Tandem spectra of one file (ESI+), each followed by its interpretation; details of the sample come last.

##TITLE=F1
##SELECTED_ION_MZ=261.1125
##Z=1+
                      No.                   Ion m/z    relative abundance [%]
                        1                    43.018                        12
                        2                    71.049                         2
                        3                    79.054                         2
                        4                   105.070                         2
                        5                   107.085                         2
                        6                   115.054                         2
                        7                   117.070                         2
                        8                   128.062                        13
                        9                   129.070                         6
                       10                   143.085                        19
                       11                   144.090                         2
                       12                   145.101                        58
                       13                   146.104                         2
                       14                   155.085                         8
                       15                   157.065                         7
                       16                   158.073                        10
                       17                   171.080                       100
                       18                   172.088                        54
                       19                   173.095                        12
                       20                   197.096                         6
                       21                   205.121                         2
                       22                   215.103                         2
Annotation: The ion is C15H17O4+. May be an in-source fragment. Retention time: 157 s.
Fragment ions: 43.018: C2H3O+ | 128.062: C10H8+• | 129.070: C10H9+ | 143.085: C11H11+ | 145.101: C11H13+ | 155.085: C12H11+ | 157.065: C11H9O+ | 171.080: C12H11O+ (loss of C3H6O3) | 172.088: C12H12O+• | 173.095: C12H13O+ (loss of C3H4O3) | 197.096: C14H13O+ (loss of CH2O2 + H2O)

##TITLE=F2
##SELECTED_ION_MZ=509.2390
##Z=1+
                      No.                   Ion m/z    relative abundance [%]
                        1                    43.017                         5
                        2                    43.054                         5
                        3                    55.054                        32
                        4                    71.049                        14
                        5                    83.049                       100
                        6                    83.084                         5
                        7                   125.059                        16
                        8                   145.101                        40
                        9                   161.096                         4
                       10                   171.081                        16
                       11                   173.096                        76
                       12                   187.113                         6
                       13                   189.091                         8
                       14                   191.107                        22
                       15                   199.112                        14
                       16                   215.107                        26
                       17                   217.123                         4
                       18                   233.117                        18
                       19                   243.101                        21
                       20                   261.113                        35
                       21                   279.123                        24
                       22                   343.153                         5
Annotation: Tentative: Nortrilobolide (C26H36O10, [M+H]+), CC=C(C)C(=O)OC1CC2C(=C1C)C1OC(=O)C(C)(O)C1(O)C(OC(=O)CCC)CC2(C)OC(C)=O, or a close isomer. Compound class: Carboxylic acids and derivatives. Retention time: 158 s.
Fragment ions: 83.049: C5H7O+ | 125.059: C7H9O2+ | 145.101: C11H13+ | 161.096: C11H13O+ | 171.081: C12H11O+ | 173.096: C12H13O+ | 189.091: C12H13O2+ | 191.107: C12H15O2+ | 199.112: C14H15O+ | 215.107: C14H15O2+ | 217.123: C14H17O2+ | 233.117: C14H17O3+ | 243.101: C15H15O3+ | 261.113: C15H17O4+ | 279.123: C15H19O5+ | 343.153: C20H23O5+

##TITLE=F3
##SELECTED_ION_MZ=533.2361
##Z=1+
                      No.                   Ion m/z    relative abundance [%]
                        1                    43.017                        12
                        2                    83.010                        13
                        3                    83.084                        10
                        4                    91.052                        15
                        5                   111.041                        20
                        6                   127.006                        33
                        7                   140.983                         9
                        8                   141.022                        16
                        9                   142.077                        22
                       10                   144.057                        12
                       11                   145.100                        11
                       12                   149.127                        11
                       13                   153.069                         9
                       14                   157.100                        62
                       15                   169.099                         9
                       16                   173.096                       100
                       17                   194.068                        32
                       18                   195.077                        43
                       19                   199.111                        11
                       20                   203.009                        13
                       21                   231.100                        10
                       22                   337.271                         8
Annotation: The ion is C26H38NaO10+. Retention time: 164 s.
Fragment ions: 43.017: C2H3O+ | 83.010: C2H4NaO2+ | 111.041: C4H8NaO2+ | 142.077: C11H10+• | 144.057: C10H8O+• | 145.100: C11H13+ | 153.069: C12H9+ | 157.100: C12H13+ | 173.096: C12H13O+ | 195.077: C12H12NaO+ | 199.111: C14H15O+

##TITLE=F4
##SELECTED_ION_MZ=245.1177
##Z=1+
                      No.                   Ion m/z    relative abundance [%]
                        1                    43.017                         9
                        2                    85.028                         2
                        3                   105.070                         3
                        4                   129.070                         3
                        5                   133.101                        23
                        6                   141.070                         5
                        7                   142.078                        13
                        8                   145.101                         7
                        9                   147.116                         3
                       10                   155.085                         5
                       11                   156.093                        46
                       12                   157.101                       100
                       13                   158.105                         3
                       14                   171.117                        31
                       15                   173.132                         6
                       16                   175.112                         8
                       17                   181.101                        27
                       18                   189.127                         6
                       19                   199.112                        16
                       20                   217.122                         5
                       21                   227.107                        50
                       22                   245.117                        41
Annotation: Level 3: related to the [M+H]+ ion of 3-hydroxy-3,5a,9-trimethyl-3a,4,5,9b-tetrahydrobenzo[g][1]benzofuran-2,8-dione, CC1=C2C3OC(=O)C(C)(O)C3CCC2(C)C=CC1=O, with -H2O (-18.0106 Da). Ion formula C15H17O3+. The scaffold is a hypothesis. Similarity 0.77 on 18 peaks. Retention time: 164 s.
Fragment ions: 105.070: C8H9+ | 129.070: C10H9+ | 141.070: C11H9+ | 142.078: C11H10+• | 145.101: C11H13+ | 147.116: C11H15+ (loss of C4H2O3) | 155.085: C12H11+ (loss of C3H6O3) | 156.093: C12H12+• | 157.101: C12H13+ (loss of C3H4O3) | 171.117: C13H15+ (loss of C2H2O3) | 175.112: C12H15O+ (loss of C3H2O2) | 181.101: C14H13+ (loss of CH2O2 + H2O) | 189.127: C13H17O+ (loss of C2O2) | 199.112: C14H15O+ (loss of CH2O2) | 217.122: C14H17O2+ (loss of CO) | 227.107: C15H15O2+ (loss of H2O) | 245.117: C15H17O3+ (precursor)

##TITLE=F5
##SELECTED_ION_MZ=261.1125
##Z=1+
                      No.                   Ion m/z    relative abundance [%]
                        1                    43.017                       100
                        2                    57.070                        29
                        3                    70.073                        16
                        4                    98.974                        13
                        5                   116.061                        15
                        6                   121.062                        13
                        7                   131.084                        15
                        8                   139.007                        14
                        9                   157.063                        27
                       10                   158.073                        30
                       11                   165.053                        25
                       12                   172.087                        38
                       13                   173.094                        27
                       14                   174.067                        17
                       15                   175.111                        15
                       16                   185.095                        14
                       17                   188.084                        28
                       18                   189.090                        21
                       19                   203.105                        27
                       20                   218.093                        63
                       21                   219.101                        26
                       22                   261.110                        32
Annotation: The ion is C15H17O4+. Retention time: 173 s.
Fragment ions: 43.017: C2H3O+ | 57.070: C4H9+ | 116.061: C9H8+• | 131.084: C10H11+ | 158.073: C11H10O+• | 165.053: C9H9O3+ (loss of C6H8O) | 172.087: C12H12O+• | 174.067: C11H10O2+• | 175.111: C12H15O+ (loss of C3H2O3) | 185.095: C13H13O+ (loss of C2H4O3) | 189.090: C12H13O2+ (loss of C3H4O2) | 218.093: C13H14O3+• | 219.101: C13H15O3+ (loss of C2H2O) | 261.110: C15H17O4+ (precursor)

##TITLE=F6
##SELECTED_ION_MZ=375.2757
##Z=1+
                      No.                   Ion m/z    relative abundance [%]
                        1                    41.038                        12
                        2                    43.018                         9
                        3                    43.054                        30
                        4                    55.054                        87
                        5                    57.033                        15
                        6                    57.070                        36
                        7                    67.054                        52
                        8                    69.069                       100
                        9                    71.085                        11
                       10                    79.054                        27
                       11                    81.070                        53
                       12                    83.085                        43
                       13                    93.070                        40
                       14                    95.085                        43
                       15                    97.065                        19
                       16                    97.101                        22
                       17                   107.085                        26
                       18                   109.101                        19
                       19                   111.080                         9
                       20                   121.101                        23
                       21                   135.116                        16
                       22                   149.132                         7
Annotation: C20H39O6+; most likely C20H38O6 as [M+H]+. No structure assigned. Retention time: 175 s.
Fragment ions: 41.038: C3H5+ | 43.018: C2H3O+ | 43.054: C3H7+ | 55.054: C4H7+ | 57.033: C3H5O+ | 57.070: C4H9+ | 67.054: C5H7+ | 69.069: C5H9+ | 71.085: C5H11+ | 79.054: C6H7+ | 81.070: C6H9+ | 83.085: C6H11+ | 93.070: C7H9+ | 95.085: C7H11+ | 97.065: C6H9O+ | 97.101: C7H13+ | 107.085: C8H11+ | 109.101: C8H13+ | 111.080: C7H11O+ | 121.101: C9H13+ | 135.116: C10H15+ | 149.132: C11H17+

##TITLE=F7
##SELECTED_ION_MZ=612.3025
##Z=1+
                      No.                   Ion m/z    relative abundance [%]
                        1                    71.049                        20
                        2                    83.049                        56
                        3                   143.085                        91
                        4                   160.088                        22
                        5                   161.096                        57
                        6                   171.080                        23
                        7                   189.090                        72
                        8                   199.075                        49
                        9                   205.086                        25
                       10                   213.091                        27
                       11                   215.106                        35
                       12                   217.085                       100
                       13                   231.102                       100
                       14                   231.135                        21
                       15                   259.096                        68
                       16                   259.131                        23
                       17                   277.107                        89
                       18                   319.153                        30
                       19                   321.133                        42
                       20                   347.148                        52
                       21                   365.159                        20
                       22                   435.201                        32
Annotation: C30H46NO12+; most likely C30H42O12 as [M+NH4]+. No structure assigned. Class: Carboxylic acids and derivatives. Retention time: 179 s.
Fragment ions: 71.049: C4H7O+ | 83.049: C5H7O+ | 143.085: C11H11+ | 160.088: C11H12O+• | 161.096: C11H13O+ | 171.080: C12H11O+ | 189.090: C12H13O2+ | 199.075: C13H11O2+ | 205.086: C12H13O3+ | 213.091: C14H13O2+ | 215.106: C14H15O2+ | 217.085: C13H13O3+ | 231.102: C14H15O3+ | 259.096: C15H15O4+ | 259.131: C16H19O3+ | 277.107: C15H17O5+ | 319.153: C18H23O5+ | 321.133: C17H21O6+ | 347.148: C19H23O6+ | 365.159: C19H25O7+ | 435.201: C23H31O8+
Chance of each structure for C30H42O12 [M+NH4]+: CC=C(C)C(=O)OC1C(C)=C2C(C1OC(=O)CCC)C(C)(OC(C)=O)CC(OC(=O)CCC)C1(O)C2OC(=O)C1(C)O (43%) | something else (57%)

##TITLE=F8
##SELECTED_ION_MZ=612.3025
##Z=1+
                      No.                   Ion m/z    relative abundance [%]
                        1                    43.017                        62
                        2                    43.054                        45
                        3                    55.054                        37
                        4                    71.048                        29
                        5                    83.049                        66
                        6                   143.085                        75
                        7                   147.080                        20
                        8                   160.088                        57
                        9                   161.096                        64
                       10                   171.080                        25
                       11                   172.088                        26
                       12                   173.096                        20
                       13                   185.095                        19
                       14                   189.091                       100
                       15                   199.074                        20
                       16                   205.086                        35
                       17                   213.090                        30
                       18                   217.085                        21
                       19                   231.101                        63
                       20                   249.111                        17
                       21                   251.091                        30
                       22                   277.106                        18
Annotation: C30H46NO12+; most likely C30H42O12 as [M+NH4]+. No structure assigned. Class: Carboxylic acids and derivatives. Retention time: 179 s.
Fragment ions: 43.017: C2H3O+ | 43.054: C3H7+ | 55.054: C4H7+ | 71.048: C4H7O+ | 83.049: C5H7O+ | 143.085: C11H11+ | 147.080: C10H11O+ | 160.088: C11H12O+• | 161.096: C11H13O+ | 171.080: C12H11O+ | 172.088: C12H12O+• | 173.096: C12H13O+ | 185.095: C13H13O+ | 189.091: C12H13O2+ | 199.074: C13H11O2+ | 205.086: C12H13O3+ | 213.090: C14H13O2+ | 217.085: C13H13O3+ | 231.101: C14H15O3+ | 249.111: C14H17O4+ | 251.091: C13H15O5+ | 277.106: C15H17O5+
Chance of each structure for C30H42O12 [M+NH4]+: CC=C(C)C(=O)OC1C(C)=C2C(C1OC(=O)CCC)C(C)(OC(C)=O)CC(OC(=O)CCC)C1(O)C2OC(=O)C1(C)O (43%) | something else (57%)

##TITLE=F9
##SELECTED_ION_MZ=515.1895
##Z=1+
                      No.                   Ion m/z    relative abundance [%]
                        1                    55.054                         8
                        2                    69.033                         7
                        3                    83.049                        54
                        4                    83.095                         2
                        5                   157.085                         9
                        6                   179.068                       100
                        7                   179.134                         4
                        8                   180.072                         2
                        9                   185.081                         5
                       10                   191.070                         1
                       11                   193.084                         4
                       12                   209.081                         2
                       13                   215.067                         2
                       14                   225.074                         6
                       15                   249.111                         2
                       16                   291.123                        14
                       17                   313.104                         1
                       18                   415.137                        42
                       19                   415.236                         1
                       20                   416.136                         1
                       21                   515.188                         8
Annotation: C25H32NaO10+; most likely C25H32O10 as [M+Na]+. No structure assigned. Class: Benzodioxoles. Retention time: 179 s.
Fragment ions: 55.054: C4H7+ | 69.033: C4H5O+ | 83.049: C5H7O+ | 157.085: C8H13O3+ | 179.068: C8H12NaO3+ | 185.081: C9H13O4+ | 291.123: C16H19O5+ | 515.188: C25H32NaO10+ (precursor)

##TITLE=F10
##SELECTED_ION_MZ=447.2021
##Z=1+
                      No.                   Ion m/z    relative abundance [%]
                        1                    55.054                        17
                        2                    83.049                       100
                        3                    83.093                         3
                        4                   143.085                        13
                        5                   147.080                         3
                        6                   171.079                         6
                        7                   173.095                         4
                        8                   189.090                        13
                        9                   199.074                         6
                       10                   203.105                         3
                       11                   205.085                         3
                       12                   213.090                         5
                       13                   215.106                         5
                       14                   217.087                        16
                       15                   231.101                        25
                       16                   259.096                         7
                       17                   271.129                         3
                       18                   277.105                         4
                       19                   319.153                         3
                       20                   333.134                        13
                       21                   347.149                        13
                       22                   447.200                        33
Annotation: Ion formula probably C24H31O8+. Retention time: 189 s.
Fragment ions: 55.054: C4H7+ | 83.049: C5H7O+ | 143.085: C11H11+ | 171.079: C12H11O+ | 173.095: C12H13O+ | 189.090: C12H13O2+ | 199.074: C13H11O2+ | 213.090: C14H13O2+ | 215.106: C14H15O2+ | 231.101: C14H15O3+ | 259.096: C15H15O4+ | 333.134: C18H21O6+ | 347.149: C19H23O6+ | 447.200: C24H31O8+ (precursor)

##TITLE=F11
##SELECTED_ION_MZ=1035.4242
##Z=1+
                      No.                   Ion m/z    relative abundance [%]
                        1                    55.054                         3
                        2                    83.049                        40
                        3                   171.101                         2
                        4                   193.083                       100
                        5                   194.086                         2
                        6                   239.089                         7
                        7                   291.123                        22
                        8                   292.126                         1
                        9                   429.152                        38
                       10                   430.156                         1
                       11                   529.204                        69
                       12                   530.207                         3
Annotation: The ion is C52H68NaO20+. Class: Benzodioxoles. Retention time: 191 s.
Fragment ions: 83.049: C5H7O+ | 193.083: C9H14NaO3+ | 239.089: C10H16NaO5+ | 291.123: C16H19O5+

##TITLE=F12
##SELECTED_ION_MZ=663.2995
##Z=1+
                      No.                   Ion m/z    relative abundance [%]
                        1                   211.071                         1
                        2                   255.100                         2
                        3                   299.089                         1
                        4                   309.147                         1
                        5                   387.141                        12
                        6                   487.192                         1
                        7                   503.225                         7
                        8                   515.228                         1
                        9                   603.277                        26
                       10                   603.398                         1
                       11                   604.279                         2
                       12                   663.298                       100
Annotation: C32H48NaO13+; most likely C32H48O13 as [M+Na]+. No structure assigned. Class: Carboxylic acids and derivatives. Retention time: 195 s.
Fragment ions: 299.089: C15H16NaO5+ | 663.298: C32H48NaO13+ (precursor)

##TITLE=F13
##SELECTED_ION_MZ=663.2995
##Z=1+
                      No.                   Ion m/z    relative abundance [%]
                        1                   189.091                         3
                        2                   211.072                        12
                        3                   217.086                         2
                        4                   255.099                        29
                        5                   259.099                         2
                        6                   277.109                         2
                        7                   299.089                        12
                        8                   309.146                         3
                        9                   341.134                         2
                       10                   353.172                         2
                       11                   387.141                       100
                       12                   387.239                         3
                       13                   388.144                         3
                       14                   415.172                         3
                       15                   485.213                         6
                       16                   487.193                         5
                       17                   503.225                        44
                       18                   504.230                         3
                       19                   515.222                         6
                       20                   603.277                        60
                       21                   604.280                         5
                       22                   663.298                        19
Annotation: C32H48NaO13+; most likely C32H48O13 as [M+Na]+. No structure assigned. Retention time: 196 s.
Fragment ions: 211.072: C12H12NaO2+ | 255.099: C14H16NaO3+ | 485.213: C25H34NaO8+ | 487.193: C24H32NaO9+ | 515.222: C26H36NaO9+ | 603.277: C30H44NaO11+ (loss of C2H4O2) | 663.298: C32H48NaO13+ (precursor)

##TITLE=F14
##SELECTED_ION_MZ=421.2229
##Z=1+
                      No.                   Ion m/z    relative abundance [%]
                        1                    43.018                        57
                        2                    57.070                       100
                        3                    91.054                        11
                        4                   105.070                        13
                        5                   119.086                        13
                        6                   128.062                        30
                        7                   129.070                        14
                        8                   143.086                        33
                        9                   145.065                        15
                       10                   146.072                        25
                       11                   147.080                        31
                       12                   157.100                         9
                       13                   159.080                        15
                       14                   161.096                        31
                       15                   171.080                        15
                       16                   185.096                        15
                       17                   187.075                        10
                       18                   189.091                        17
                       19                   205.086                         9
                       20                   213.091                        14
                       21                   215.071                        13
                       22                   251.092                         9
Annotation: C23H33O7+; most likely C23H32O7 as [M+H]+. No structure assigned. Retention time: 206 s.
Fragment ions: 43.018: C2H3O+ | 57.070: C4H9+ | 91.054: C7H7+ | 105.070: C8H9+ | 119.086: C9H11+ | 128.062: C10H8+• | 129.070: C10H9+ | 143.086: C11H11+ | 145.065: C10H9O+ | 146.072: C10H10O+• | 147.080: C10H11O+ | 157.100: C12H13+ | 159.080: C11H11O+ | 161.096: C11H13O+ | 171.080: C12H11O+ | 185.096: C13H13O+ | 187.075: C12H11O2+ | 189.091: C12H13O2+ | 205.086: C12H13O3+ | 213.091: C14H13O2+ | 215.071: C13H11O3+ | 251.092: C13H15O5+

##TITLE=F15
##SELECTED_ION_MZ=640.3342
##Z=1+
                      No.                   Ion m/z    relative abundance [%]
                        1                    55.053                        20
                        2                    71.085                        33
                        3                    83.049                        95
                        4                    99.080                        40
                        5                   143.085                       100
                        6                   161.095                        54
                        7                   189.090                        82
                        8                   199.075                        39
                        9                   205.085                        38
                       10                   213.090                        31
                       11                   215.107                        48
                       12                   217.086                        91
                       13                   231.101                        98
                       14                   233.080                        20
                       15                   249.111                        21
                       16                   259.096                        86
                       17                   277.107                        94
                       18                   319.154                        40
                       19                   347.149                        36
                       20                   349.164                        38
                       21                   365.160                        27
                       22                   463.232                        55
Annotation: C32H50NO12+; most likely C32H46O12 as [M+NH4]+. No structure assigned. Class: Carboxylic acids and derivatives. Retention time: 216 s.
Fragment ions: 55.053: C4H7+ | 71.085: C5H11+ | 83.049: C5H7O+ | 99.080: C6H11O+ | 143.085: C11H11+ | 161.095: C11H13O+ | 189.090: C12H13O2+ | 199.075: C13H11O2+ | 205.085: C12H13O3+ | 213.090: C14H13O2+ | 215.107: C14H15O2+ | 217.086: C13H13O3+ | 231.101: C14H15O3+ | 233.080: C13H13O4+ | 249.111: C14H17O4+ | 259.096: C15H15O4+ | 277.107: C15H17O5+ | 319.154: C18H23O5+ | 347.149: C19H23O6+ | 349.164: C19H25O6+ | 365.160: C19H25O7+ | 463.232: C25H35O8+
Chance of each structure for C32H46O12 [M+NH4]+: thapsigargicin, CC=C(C)C(=O)OC1C(C)=C2C(C1OC(=O)CCCCC)C(C)(OC(C)=O)CC(OC(=O)CCC)C1(O)C2OC(=O)C1(C)O (43%) | CC=C(C)C(=O)OC1C(C)=C2C(C1OC(=O)CCCC)C(C)(OC(C)=O)CC(OC(=O)C(C)CC)C1(O)C2OC(=O)C1(C)O (7%) | something else (50%)

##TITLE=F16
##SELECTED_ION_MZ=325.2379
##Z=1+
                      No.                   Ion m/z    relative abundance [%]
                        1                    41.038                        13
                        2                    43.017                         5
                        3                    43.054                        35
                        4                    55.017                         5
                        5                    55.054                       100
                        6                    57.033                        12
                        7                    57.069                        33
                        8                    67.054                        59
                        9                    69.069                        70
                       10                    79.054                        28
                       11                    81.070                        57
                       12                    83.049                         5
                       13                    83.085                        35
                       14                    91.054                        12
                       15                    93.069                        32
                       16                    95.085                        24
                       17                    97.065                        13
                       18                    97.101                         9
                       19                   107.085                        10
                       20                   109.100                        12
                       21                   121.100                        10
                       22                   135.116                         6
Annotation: The ion is C19H33O4+. Retention time: 223 s.
Fragment ions: 41.038: C3H5+ | 43.017: C2H3O+ | 43.054: C3H7+ | 55.017: C3H3O+ | 55.054: C4H7+ | 57.033: C3H5O+ | 57.069: C4H9+ | 67.054: C5H7+ | 69.069: C5H9+ | 79.054: C6H7+ | 81.070: C6H9+ | 83.049: C5H7O+ | 83.085: C6H11+ | 91.054: C7H7+ | 93.069: C7H9+ | 95.085: C7H11+ | 97.065: C6H9O+ | 97.101: C7H13+ | 107.085: C8H11+ | 109.100: C8H13+ | 121.100: C9H13+ | 135.116: C10H15+

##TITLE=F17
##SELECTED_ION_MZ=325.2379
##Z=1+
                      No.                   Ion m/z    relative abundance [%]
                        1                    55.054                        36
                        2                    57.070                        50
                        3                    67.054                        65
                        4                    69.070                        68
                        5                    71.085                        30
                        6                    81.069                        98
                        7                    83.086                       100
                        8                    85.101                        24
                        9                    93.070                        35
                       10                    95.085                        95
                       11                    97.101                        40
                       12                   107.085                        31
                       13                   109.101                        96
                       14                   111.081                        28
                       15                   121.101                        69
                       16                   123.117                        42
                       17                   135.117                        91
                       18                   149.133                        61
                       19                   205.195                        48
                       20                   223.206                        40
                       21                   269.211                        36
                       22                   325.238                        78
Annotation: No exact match. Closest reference: MG 16:1 ([M+H-H2O]+ 311.2581), shifted by +13.9793 (+O -H2). That gives C19H33O4+. Reads as CH2 oxidized to a carbonyl. The link is tentative. Retention time: 226 s.
Fragment ions: 55.054: C4H7+ | 57.070: C4H9+ | 67.054: C5H7+ | 69.070: C5H9+ | 71.085: C5H11+ | 81.069: C6H9+ | 83.086: C6H11+ | 85.101: C6H13+ | 93.070: C7H9+ | 95.085: C7H11+ | 97.101: C7H13+ | 107.085: C8H11+ | 109.101: C8H13+ | 111.081: C7H11O+ | 121.101: C9H13+ | 123.117: C9H15+ | 135.117: C10H15+ | 149.133: C11H17+ | 325.238: C19H33O4+ (precursor)

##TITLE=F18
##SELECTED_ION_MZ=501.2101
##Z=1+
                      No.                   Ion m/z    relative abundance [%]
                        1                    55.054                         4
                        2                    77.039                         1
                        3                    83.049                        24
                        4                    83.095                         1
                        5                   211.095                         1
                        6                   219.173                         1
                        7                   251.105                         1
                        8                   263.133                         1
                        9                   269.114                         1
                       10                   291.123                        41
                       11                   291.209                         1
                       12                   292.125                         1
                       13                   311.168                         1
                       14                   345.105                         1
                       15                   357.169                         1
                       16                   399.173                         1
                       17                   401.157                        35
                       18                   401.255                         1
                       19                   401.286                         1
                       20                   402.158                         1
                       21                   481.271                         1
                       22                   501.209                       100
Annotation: C25H34NaO9+; most likely C25H34O9 as [M+Na]+. No structure assigned. Class: Prenol lipids. Retention time: 234 s.
Fragment ions: 55.054: C4H7+ | 83.049: C5H7O+ | 291.123: C16H19O5+ | 501.209: C25H34NaO9+ (precursor)
Chance of each structure for C25H34O9 [M+Na]+: C=C1C(=O)OC2CC(CO)CCC=C(C(=O)OC)C(OC(=O)C(C)C)C(OC(=O)C(C)=CC)C12 (in silico) (12%) | something else (88%)

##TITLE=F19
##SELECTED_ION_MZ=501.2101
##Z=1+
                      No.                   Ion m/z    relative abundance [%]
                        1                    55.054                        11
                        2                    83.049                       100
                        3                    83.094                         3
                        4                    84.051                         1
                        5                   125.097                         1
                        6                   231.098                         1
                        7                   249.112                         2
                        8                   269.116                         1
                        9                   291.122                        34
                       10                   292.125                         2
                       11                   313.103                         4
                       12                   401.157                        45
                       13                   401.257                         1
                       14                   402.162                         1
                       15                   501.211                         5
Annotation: C25H34NaO9+; most likely C25H34O9 as [M+Na]+. No structure assigned. Class: Prenol lipids. Retention time: 234 s.
Fragment ions: 55.054: C4H7+ | 83.049: C5H7O+ | 291.122: C16H19O5+ | 501.211: C25H34NaO9+ (precursor)
Chance of each structure for C25H34O9 [M+Na]+: C=C1C(=O)OC2CC(CO)CCC=C(C(=O)OC)C(OC(=O)C(C)C)C(OC(=O)C(C)=CC)C12 (in silico) (12%) | something else (88%)

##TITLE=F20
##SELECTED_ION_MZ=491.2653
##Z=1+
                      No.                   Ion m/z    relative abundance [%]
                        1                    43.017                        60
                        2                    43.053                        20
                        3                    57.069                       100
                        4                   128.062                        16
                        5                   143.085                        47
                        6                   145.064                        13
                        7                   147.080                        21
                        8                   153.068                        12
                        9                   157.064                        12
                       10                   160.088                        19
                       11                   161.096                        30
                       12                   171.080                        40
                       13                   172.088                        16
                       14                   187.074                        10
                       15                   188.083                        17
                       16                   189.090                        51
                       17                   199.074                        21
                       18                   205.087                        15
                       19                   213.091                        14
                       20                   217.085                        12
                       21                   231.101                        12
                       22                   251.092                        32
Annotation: The ion is C27H39O8+. May be an in-source fragment. Retention time: 238 s.
Fragment ions: 43.017: C2H3O+ | 43.053: C3H7+ | 57.069: C4H9+ | 128.062: C10H8+• | 143.085: C11H11+ | 145.064: C10H9O+ | 147.080: C10H11O+ | 157.064: C11H9O+ | 160.088: C11H12O+• | 161.096: C11H13O+ | 171.080: C12H11O+ | 172.088: C12H12O+• | 187.074: C12H11O2+ | 188.083: C12H12O2+• | 189.090: C12H13O2+ | 199.074: C13H11O2+ | 213.091: C14H13O2+ | 217.085: C13H13O3+ | 231.101: C14H15O3+

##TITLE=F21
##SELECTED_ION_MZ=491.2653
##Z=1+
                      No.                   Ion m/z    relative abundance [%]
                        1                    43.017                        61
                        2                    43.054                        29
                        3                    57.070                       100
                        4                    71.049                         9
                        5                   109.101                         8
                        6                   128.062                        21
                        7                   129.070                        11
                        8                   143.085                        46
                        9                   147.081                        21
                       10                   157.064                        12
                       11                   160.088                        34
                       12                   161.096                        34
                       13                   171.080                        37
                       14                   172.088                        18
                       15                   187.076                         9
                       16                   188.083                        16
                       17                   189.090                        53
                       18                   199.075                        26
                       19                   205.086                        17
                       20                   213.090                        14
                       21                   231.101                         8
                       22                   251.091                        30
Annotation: The ion is C27H39O8+. May be an in-source fragment. Retention time: 239 s.
Fragment ions: 43.017: C2H3O+ | 43.054: C3H7+ | 57.070: C4H9+ | 71.049: C4H7O+ | 109.101: C8H13+ | 128.062: C10H8+• | 129.070: C10H9+ | 143.085: C11H11+ | 147.081: C10H11O+ | 157.064: C11H9O+ | 160.088: C11H12O+• | 161.096: C11H13O+ | 171.080: C12H11O+ | 172.088: C12H12O+• | 187.076: C12H11O2+ | 188.083: C12H12O2+• | 189.090: C12H13O2+ | 199.075: C13H11O2+ | 205.086: C12H13O3+ | 213.090: C14H13O2+ | 231.101: C14H15O3+ | 251.091: C13H15O5+

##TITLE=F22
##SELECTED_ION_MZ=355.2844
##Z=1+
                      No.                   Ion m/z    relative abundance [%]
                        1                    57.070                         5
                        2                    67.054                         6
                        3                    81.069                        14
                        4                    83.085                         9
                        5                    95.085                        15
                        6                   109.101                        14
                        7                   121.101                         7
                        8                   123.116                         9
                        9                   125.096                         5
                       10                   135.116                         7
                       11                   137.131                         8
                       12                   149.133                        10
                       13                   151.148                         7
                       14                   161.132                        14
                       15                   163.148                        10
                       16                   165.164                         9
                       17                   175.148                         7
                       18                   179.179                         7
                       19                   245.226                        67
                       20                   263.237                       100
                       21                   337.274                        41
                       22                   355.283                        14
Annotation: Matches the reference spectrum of MG 18:2: C21H38O4, ion [M+H]+. Retention time: 243 s.
Fragment ions: 81.069: C6H9+ | 83.085: C6H11+ | 95.085: C7H11+ | 109.101: C8H13+ | 121.101: C9H13+ | 123.116: C9H15+ | 135.116: C10H15+ | 137.131: C10H17+ | 149.133: C11H17+ | 151.148: C11H19+ | 161.132: C12H17+ | 163.148: C12H19+ | 165.164: C12H21+ | 175.148: C13H19+ | 179.179: C13H23+ | 245.226: C18H29+ | 263.237: C18H31O+ (loss of C3H8O3) | 337.274: C21H37O3+ (loss of H2O) | 355.283: C21H39O4+ (precursor)

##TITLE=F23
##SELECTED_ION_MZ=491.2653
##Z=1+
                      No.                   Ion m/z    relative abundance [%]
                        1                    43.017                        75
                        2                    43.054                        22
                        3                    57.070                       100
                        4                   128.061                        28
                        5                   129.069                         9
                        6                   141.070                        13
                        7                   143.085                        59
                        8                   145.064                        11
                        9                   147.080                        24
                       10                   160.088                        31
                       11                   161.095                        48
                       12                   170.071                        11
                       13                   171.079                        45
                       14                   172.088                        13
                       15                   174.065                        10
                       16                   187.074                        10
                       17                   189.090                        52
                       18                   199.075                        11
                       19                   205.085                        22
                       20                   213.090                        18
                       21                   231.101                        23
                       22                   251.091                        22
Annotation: The ion is C27H39O8+. Retention time: 252 s.
Fragment ions: 43.017: C2H3O+ | 43.054: C3H7+ | 57.070: C4H9+ | 128.061: C10H8+• | 129.069: C10H9+ | 141.070: C11H9+ | 143.085: C11H11+ | 145.064: C10H9O+ | 147.080: C10H11O+ | 160.088: C11H12O+• | 161.095: C11H13O+ | 170.071: C12H10O+• | 171.079: C12H11O+ | 172.088: C12H12O+• | 187.074: C12H11O2+ | 189.090: C12H13O2+ | 199.075: C13H11O2+ | 205.085: C12H13O3+ | 213.090: C14H13O2+ | 231.101: C14H15O3+ | 251.091: C13H15O5+

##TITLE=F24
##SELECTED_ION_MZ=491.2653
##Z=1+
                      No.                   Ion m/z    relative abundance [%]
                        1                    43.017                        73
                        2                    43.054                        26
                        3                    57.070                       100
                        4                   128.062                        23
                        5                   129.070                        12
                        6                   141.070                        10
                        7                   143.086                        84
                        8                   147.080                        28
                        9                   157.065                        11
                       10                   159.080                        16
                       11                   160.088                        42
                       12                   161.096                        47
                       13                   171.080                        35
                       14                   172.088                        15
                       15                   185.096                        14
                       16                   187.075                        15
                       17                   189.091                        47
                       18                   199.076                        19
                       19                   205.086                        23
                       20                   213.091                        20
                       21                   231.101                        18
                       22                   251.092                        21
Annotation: The ion is C27H39O8+. Retention time: 254 s.
Fragment ions: 43.017: C2H3O+ | 43.054: C3H7+ | 57.070: C4H9+ | 128.062: C10H8+• | 129.070: C10H9+ | 141.070: C11H9+ | 143.086: C11H11+ | 147.080: C10H11O+ | 157.065: C11H9O+ | 159.080: C11H11O+ | 160.088: C11H12O+• | 161.096: C11H13O+ | 171.080: C12H11O+ | 172.088: C12H12O+• | 185.096: C13H13O+ | 187.075: C12H11O2+ | 189.091: C12H13O2+ | 199.076: C13H11O2+ | 205.086: C12H13O3+ | 213.091: C14H13O2+ | 231.101: C14H15O3+ | 251.092: C13H15O5+

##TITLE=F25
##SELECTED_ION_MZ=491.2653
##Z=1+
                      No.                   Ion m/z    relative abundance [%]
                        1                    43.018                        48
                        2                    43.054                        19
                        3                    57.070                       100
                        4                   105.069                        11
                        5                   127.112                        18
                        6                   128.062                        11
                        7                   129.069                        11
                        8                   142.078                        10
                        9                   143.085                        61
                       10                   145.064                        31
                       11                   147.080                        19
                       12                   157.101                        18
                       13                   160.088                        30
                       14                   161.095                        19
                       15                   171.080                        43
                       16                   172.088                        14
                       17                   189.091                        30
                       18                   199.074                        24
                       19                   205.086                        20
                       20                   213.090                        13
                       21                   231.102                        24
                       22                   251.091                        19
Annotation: The ion is C27H39O8+. Retention time: 258 s.
Fragment ions: 43.018: C2H3O+ | 43.054: C3H7+ | 57.070: C4H9+ | 105.069: C8H9+ | 127.112: C8H15O+ | 128.062: C10H8+• | 129.069: C10H9+ | 142.078: C11H10+• | 143.085: C11H11+ | 145.064: C10H9O+ | 147.080: C10H11O+ | 157.101: C12H13+ | 160.088: C11H12O+• | 161.095: C11H13O+ | 171.080: C12H11O+ | 172.088: C12H12O+• | 189.091: C12H13O2+ | 199.074: C13H11O2+ | 205.086: C12H13O3+ | 213.090: C14H13O2+ | 231.102: C14H15O3+ | 251.091: C13H15O5+

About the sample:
Organism or sample type: Thapsia garganica
Preparation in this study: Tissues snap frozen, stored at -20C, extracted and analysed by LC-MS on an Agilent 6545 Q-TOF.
Study: Thapsia Chemical Defense
